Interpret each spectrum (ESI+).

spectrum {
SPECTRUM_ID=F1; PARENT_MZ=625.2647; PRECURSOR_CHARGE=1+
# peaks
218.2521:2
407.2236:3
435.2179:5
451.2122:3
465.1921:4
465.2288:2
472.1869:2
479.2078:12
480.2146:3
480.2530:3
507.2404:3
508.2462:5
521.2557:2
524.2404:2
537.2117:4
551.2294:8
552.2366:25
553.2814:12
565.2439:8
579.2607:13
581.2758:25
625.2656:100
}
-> Ion C35H37N4O7+, likely [M+H]+ of C35H36N4O7; structure open. Likely class: Tetrapyrroles and derivatives. RT 15.6 min.
Peak formulas, by exact mass: 451.2122 C27H31O6+ | 472.1869 C27H26N3O5+ | 480.2146 C26H30N3O6+ | 551.2294 C32H31N4O5+ | 552.2366 C32H32N4O5+• | 553.2814 C33H37N4O4+ | 565.2439 C33H33N4O5+ | 579.2607 C34H35N4O5+ | 581.2758 C34H37N4O5+ | 625.2656 C35H37N4O7+ (precursor)

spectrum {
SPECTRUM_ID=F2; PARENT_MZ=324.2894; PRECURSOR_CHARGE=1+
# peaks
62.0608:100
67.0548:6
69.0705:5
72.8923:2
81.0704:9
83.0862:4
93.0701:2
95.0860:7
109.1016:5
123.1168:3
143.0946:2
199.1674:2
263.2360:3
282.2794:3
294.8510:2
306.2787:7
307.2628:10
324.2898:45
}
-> Lipid NAE 18:2 (C20H37NO2, [M+H]+); chains and positions are not fixed. RT 16.0 min.
Peak formulas, by exact mass: 62.0608 C2H8NO+ | 67.0548 C5H7+ | 69.0705 C5H9+ | 81.0704 C6H9+ | 95.0860 C7H11+ | 109.1016 C8H13+ | 324.2898 C20H38NO2+ (precursor)

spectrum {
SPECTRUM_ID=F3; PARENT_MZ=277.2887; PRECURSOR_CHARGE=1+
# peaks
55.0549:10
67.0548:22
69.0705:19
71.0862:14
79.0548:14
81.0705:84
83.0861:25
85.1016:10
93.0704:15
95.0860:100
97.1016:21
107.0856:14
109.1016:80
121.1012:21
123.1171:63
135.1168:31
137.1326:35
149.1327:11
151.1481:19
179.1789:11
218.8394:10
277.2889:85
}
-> Composition C20H37+; not identified further. RT 16.1 min.
Peak formulas, by exact mass: 55.0549 C4H7+ | 67.0548 C5H7+ | 69.0705 C5H9+ | 71.0862 C5H11+ | 79.0548 C6H7+ | 81.0705 C6H9+ | 83.0861 C6H11+ | 85.1016 C6H13+ | 93.0704 C7H9+ | 95.0860 C7H11+ | 97.1016 C7H13+ | 107.0856 C8H11+ | 109.1016 C8H13+ | 121.1012 C9H13+ | 123.1171 C9H15+ | 135.1168 C10H15+ | 137.1326 C10H17+ | 149.1327 C11H17+ | 151.1481 C11H19+ | 277.2889 C20H37+ (precursor)

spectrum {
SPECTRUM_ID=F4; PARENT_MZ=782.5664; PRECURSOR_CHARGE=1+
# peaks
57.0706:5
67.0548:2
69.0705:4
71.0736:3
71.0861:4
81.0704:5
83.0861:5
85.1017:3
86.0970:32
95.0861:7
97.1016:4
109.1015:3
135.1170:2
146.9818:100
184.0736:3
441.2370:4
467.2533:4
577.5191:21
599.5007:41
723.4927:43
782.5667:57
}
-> Lipid PC 34:1 (C42H82NO8P, [M+Na]+); chains and positions are not fixed. RT 16.2 min.
Peak formulas, by exact mass: 57.0706 C4H9+ | 71.0861 C5H11+ | 81.0704 C6H9+ | 83.0861 C6H11+ | 86.0970 C5H12N+ | 95.0861 C7H11+ | 146.9818 C2H5NaO4P+ | 599.5007 C37H68NaO4+ | 723.4927 C39H73NaO8P+ | 782.5667 C42H82NNaO8P+ (precursor)

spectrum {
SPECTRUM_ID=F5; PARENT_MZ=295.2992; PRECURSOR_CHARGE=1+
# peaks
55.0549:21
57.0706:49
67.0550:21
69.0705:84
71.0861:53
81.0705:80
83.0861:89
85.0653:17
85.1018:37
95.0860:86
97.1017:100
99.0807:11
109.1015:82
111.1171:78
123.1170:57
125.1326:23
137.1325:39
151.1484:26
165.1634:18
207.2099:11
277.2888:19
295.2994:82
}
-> Composition C20H39O+; not identified further. RT 16.2 min.
Peak formulas, by exact mass: 55.0549 C4H7+ | 57.0706 C4H9+ | 67.0550 C5H7+ | 69.0705 C5H9+ | 71.0861 C5H11+ | 81.0705 C6H9+ | 83.0861 C6H11+ | 85.0653 C5H9O+ | 85.1018 C6H13+ | 95.0860 C7H11+ | 97.1017 C7H13+ | 99.0807 C6H11O+ | 109.1015 C8H13+ | 111.1171 C8H15+ | 123.1170 C9H15+ | 125.1326 C9H17+ | 137.1325 C10H17+ | 151.1484 C11H19+ | 165.1634 C12H21+ | 277.2888 C20H37+ | 295.2994 C20H39O+ (precursor)

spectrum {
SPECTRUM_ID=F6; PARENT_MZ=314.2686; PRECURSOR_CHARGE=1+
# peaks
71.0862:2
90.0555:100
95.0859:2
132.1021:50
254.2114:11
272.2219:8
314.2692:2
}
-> Ion C18H36NO3+, likely [M+H]+ of C18H35NO3; structure open. Likely class: Carboxylic acids and derivatives. RT 16.2 min.
Peak formulas, by exact mass: 90.0555 C3H8NO2+ | 132.1021 C6H14NO2+ | 254.2114 C15H28NO2+ | 272.2219 C15H30NO3+ | 314.2692 C18H36NO3+ (precursor)

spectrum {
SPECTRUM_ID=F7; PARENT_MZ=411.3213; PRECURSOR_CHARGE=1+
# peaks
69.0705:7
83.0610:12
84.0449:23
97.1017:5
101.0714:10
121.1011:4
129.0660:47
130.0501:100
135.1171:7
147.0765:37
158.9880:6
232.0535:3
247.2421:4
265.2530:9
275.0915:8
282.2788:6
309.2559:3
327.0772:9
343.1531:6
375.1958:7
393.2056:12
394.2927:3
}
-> Ion C23H43N2O4+, likely [M+H]+ of C23H42N2O4; structure open. Likely class: Carboxylic acids and derivatives. RT 16.5 min.
Peak formulas, by exact mass: 69.0705 C5H9+ | 83.0610 C4H7N2+ | 84.0449 C4H6NO+ | 97.1017 C7H13+ | 101.0714 C4H9N2O+ | 129.0660 C5H9N2O2+ | 130.0501 C5H8NO3+ | 135.1171 C10H15+ | 147.0765 C5H11N2O3+ | 265.2530 C18H33O+ | 282.2788 C18H36NO+

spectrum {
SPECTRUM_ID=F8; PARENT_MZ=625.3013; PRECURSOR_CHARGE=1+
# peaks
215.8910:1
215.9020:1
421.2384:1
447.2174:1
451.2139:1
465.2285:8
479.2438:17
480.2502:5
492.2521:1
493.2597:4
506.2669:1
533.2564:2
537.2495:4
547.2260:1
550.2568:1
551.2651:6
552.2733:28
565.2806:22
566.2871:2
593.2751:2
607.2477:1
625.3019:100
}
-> Ion C36H41N4O6+, likely [M+H]+ of C36H40N4O6; structure open. Likely class: Tetrapyrroles and derivatives. RT 16.5 min.
Peak formulas, by exact mass: 480.2502 C27H34N3O5+ | 492.2521 C28H34N3O5+ | 533.2564 C33H33N4O3+ | 537.2495 C32H33N4O4+ | 547.2260 C34H31N2O5+ | 551.2651 C33H35N4O4+ | 552.2733 C33H36N4O4+• | 565.2806 C34H37N4O4+ | 593.2751 C35H37N4O5+ | 625.3019 C36H41N4O6+ (precursor)
Ranked candidates for C36H40N4O6 [M+H]+: COC(=O)CCC1=C(C)c2cc3[nH]c(cc3C)cc3[nH]c(cc4nc(cc1n2)C(CCC(=O)OC)=C4C)c(CCC(=O)OC)c3C 10% | COC(=O)CCC1=C(C)c2cc3[nH]c(cc4[nH]c(cc5nc(cc1n2)C(CCC(=O)OC)=C5C)c(=C(C)O)c4C)c(=C(C)O)c3C 3% | not listed 87%

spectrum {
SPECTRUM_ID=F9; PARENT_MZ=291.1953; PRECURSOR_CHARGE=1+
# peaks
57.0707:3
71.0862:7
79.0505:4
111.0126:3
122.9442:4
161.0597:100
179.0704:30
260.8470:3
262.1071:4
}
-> C18H26O3, seen as [M+H]+; assigned to Octinoxate, CCCCC(CC)COC(=O)C=Cc1ccc(OC)cc1. Likely class: Cinnamic acids and derivatives. RT 16.5 min.
Peak formulas, by exact mass: 71.0862 C5H11+ | 161.0597 C10H9O2+ | 179.0704 C10H11O3+
Ranked candidates for C18H26O3 [M+H]+: Octinoxate, CCCCC(CC)COC(=O)C=Cc1ccc(OC)cc1 96% | not listed 4%

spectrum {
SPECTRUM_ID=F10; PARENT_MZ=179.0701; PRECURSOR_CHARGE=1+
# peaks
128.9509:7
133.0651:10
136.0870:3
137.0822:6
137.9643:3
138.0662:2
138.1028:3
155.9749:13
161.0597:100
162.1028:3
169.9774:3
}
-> Composition C10H11O3+; not identified further. Possibly formed in the source. RT 16.6 min.
Peak formulas, by exact mass: 133.0651 C9H9O+ | 161.0597 C10H9O2+

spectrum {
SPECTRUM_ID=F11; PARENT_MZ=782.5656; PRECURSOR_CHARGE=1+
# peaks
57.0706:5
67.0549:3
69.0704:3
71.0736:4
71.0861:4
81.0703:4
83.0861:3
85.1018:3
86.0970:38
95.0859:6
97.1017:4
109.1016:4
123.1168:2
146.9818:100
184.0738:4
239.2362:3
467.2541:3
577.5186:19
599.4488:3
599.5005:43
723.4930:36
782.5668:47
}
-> Lipid PC 34:1 (C42H82NO8P, [M+Na]+); chains and positions are not fixed. RT 16.9 min.
Peak formulas, by exact mass: 57.0706 C4H9+ | 71.0861 C5H11+ | 81.0703 C6H9+ | 86.0970 C5H12N+ | 95.0859 C7H11+ | 97.1017 C7H13+ | 109.1016 C8H13+ | 146.9818 C2H5NaO4P+ | 599.5005 C37H68NaO4+ | 723.4930 C39H73NaO8P+ | 782.5668 C42H82NNaO8P+ (precursor)

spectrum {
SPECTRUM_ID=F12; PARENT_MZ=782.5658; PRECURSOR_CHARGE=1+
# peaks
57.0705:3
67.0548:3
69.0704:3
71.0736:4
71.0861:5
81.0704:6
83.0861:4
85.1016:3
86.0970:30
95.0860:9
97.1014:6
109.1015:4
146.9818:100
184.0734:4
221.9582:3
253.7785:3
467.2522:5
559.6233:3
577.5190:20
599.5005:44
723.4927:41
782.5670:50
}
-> Best ion formula, uncertain: C42H82NNaO8P+. Likely class: Glycerophospholipids. RT 17.3 min.
Peak formulas, by exact mass: 71.0861 C5H11+ | 81.0704 C6H9+ | 86.0970 C5H12N+ | 95.0860 C7H11+ | 97.1014 C7H13+ | 146.9818 C2H5NaO4P+ | 599.5005 C37H68NaO4+ | 723.4927 C39H73NaO8P+ | 782.5670 C42H82NNaO8P+ (precursor)

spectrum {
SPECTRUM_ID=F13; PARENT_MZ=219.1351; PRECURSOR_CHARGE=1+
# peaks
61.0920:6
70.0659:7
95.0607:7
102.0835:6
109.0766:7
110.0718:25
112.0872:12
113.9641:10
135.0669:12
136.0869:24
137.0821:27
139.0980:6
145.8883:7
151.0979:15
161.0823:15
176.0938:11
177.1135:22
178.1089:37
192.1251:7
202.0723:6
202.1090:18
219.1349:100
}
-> Composition C10H15N6+; not identified further. RT 17.9 min.
Peak formulas, by exact mass: 70.0659 C4H8N+ | 95.0607 C5H7N2+ | 109.0766 C6H9N2+ | 110.0718 C5H8N3+ | 112.0872 C5H10N3+ | 135.0669 C6H7N4+ | 136.0869 C7H10N3+ | 137.0821 C6H9N4+ | 139.0980 C6H11N4+ | 151.0979 C7H11N4+ | 161.0823 C8H9N4+ | 176.0938 C8H10N5+ | 178.1089 C8H12N5+ | 192.1251 C9H14N5+ | 202.1090 C10H12N5+ | 219.1349 C10H15N6+ (precursor)

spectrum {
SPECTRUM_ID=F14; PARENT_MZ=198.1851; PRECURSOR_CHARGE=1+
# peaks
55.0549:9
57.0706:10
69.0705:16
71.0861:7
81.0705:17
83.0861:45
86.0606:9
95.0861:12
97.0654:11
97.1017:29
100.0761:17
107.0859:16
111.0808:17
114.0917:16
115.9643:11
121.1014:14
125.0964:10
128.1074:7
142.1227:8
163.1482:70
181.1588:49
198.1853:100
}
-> Level 3: related to the [M+H-H2O]+ ion of 12-Hydroxy lauric acid, O=C(O)CCCCCCCCCCCO, with +HN -O (-0.9840 Da). (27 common, 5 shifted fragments) Ion formula C12H24NO+. Probably O replaced by NH (such as acid to amide); the site is not known. RT 17.9 min.
Peak formulas, by exact mass: 55.0549 C4H7+ | 57.0706 C4H9+ | 69.0705 C5H9+ | 71.0861 C5H11+ | 81.0705 C6H9+ | 83.0861 C6H11+ | 95.0861 C7H11+ | 97.0654 C6H9O+ | 97.1017 C7H13+ | 100.0761 C5H10NO+ | 107.0859 C8H11+ | 111.0808 C7H11O+ | 114.0917 C6H12NO+ | 121.1014 C9H13+ | 125.0964 C8H13O+ | 128.1074 C7H14NO+ | 142.1227 C8H16NO+ | 163.1482 C12H19+ | 181.1588 C12H21O+ | 198.1853 C12H24NO+ (precursor)

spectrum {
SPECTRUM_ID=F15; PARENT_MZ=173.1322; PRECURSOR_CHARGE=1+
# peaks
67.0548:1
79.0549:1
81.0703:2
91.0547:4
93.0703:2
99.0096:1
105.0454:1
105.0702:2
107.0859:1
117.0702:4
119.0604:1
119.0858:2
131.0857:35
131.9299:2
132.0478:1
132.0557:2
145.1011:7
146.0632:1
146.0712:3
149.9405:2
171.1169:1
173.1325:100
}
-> Composition C13H17+; not identified further. RT 18.0 min.
Peak formulas, by exact mass: 81.0703 C6H9+ | 91.0547 C7H7+ | 93.0703 C7H9+ | 105.0702 C8H9+ | 117.0702 C9H9+ | 119.0858 C9H11+ | 131.0857 C10H11+ | 145.1011 C11H13+ | 173.1325 C13H17+ (precursor)

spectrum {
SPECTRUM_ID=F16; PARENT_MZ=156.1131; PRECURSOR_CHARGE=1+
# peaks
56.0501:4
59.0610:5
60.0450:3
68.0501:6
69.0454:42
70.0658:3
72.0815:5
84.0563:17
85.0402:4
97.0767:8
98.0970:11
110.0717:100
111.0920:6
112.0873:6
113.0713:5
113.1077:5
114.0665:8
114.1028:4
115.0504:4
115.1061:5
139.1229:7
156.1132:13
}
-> Composition C7H14N3O+; not identified further. RT 18.0 min.
Peak formulas, by exact mass: 59.0610 C2H7N2+ | 68.0501 C4H6N+ | 69.0454 C3H5N2+ | 72.0815 C4H10N+ | 84.0563 C3H6N3+ | 85.0402 C3H5N2O+ | 97.0767 C5H9N2+ | 98.0970 C6H12N+ | 110.0717 C5H8N3+ | 111.0920 C6H11N2+ | 112.0873 C5H10N3+ | 113.0713 C5H9N2O+ | 113.1077 C6H13N2+ | 114.0665 C4H8N3O+ | 114.1028 C5H12N3+ | 156.1132 C7H14N3O+ (precursor)

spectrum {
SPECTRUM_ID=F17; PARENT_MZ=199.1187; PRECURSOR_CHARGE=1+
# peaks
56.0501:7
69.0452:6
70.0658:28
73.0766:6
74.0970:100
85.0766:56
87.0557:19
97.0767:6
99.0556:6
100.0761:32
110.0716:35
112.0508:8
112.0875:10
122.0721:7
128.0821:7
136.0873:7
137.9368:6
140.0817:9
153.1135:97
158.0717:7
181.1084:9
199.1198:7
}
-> Ion C8H15N4O2+, likely [M+H]+ of C8H14N4O2; structure open. RT 18.5 min.
Peak formulas, by exact mass: 56.0501 C3H6N+ | 69.0452 C3H5N2+ | 70.0658 C4H8N+ | 73.0766 C3H9N2+ | 74.0970 C4H12N+ | 85.0766 C4H9N2+ | 87.0557 C3H7N2O+ | 97.0767 C5H9N2+ | 99.0556 C4H7N2O+ | 100.0761 C5H10NO+ | 110.0716 C5H8N3+ | 112.0508 C4H6N3O+ | 112.0875 C5H10N3+ | 122.0721 C6H8N3+ | 128.0821 C5H10N3O+ | 136.0873 C7H10N3+ | 140.0817 C6H10N3O+ | 153.1135 C7H13N4+ | 181.1084 C8H13N4O+ | 199.1198 C8H15N4O2+ (precursor)

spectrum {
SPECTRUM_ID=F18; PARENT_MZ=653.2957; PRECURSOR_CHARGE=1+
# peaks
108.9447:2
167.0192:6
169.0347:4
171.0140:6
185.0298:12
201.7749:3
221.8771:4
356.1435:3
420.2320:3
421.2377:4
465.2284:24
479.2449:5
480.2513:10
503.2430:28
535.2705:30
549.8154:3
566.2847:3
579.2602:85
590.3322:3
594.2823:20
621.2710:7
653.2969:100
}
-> Ion C37H41N4O7+, likely [M+H]+ of C37H40N4O7; structure open. Likely class: Tetrapyrroles and derivatives. RT 18.7 min.
Peak formulas, by exact mass: 167.0192 C4H7O7+ | 169.0347 C4H9O7+ | 421.2377 C27H33O4+ | 480.2513 C27H34N3O5+ | 579.2602 C34H35N4O5+ | 621.2710 C36H37N4O6+ | 653.2969 C37H41N4O7+ (precursor)
Ranked candidates for C37H40N4O7 [M+H]+: C=Cc1c(C)c2cc3nc(c4c5nc(cc6[nH]c(cc1[nH]2)c(C)c6CC)C(C)=C5C(=O)OC4(OC)C(=O)OC)C(CCC(=O)OC)C3C 30% | C=Cc1c2[nH]c(c1C)C=C1N=C(C(=C(O)C(=O)OC)C3=NC(=CC4=NC(=C2)C(C)=C4CC)C(C)=C3C(=O)OC)C(CCC(=O)OC)C1C 24% | CCC1=C(C=O)c2cc3[nH]c(cc4nc(c5c6[nH]c(cc1n2)c(C)c6C(=O)C5(OC)C(=O)OC)C(CCC(=O)OC)C4C)c(C)c3CC (in silico) 3% | not listed 43%

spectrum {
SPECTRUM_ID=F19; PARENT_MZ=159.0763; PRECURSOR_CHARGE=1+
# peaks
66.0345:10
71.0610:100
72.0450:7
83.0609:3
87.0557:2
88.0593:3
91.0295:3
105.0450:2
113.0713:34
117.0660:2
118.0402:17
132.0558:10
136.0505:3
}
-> Ion C6H11N2O3+, likely [M+H]+ of C6H10N2O3; structure open. RT 19.3 min.
Peak formulas, by exact mass: 66.0345 C4H4N+ | 71.0610 C3H7N2+ | 72.0450 C3H6NO+ | 113.0713 C5H9N2O+
Ranked candidates for C6H10N2O3 [M+H]+: 5-hydroxyectoine, CC1=NC(C(=O)O)C(O)CN1 27% | 7-oxo-1,4-diazepane-2-carboxylic acid, O=C1CCNCC(C(=O)O)N1 4% | not listed 69%

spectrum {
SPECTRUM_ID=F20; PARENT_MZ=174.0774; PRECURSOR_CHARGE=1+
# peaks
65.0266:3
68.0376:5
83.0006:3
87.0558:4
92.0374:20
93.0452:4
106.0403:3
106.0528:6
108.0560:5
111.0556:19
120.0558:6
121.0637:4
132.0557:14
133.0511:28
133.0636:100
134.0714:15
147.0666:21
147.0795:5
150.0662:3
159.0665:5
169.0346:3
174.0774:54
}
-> Composition C8H8N5+; not identified further. RT 20.4 min.
Peak formulas, by exact mass: 92.0374 C5H4N2+• | 93.0452 C5H5N2+ | 108.0560 C5H6N3+ | 120.0558 C6H6N3+ | 132.0557 C7H6N3+ | 133.0511 C6H5N4+ | 133.0636 C7H7N3+• | 134.0714 C7H8N3+ | 147.0666 C7H7N4+ | 174.0774 C8H8N5+ (precursor)

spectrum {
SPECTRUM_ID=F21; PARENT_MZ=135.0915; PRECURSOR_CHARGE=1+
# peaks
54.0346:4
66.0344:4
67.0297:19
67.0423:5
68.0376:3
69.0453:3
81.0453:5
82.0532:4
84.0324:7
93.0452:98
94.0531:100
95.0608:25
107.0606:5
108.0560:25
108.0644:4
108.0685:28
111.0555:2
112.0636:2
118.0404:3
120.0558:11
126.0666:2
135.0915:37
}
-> Composition C8H11N2+; not identified further. RT 22.7 min.
Peak formulas, by exact mass: 67.0297 C3H3N2+ | 81.0453 C4H5N2+ | 93.0452 C5H5N2+ | 94.0531 C5H6N2+• | 95.0608 C5H7N2+ | 107.0606 C6H7N2+ | 108.0685 C6H8N2+• | 135.0915 C8H11N2+ (precursor)

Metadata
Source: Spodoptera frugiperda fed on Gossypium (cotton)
Mass spectrometer: Q Exactive
Preparation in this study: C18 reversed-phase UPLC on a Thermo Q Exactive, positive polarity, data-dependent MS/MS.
Material: larval faeces
Method: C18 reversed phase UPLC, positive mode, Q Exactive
Title: Massive Cotton pos gutcontent faeces
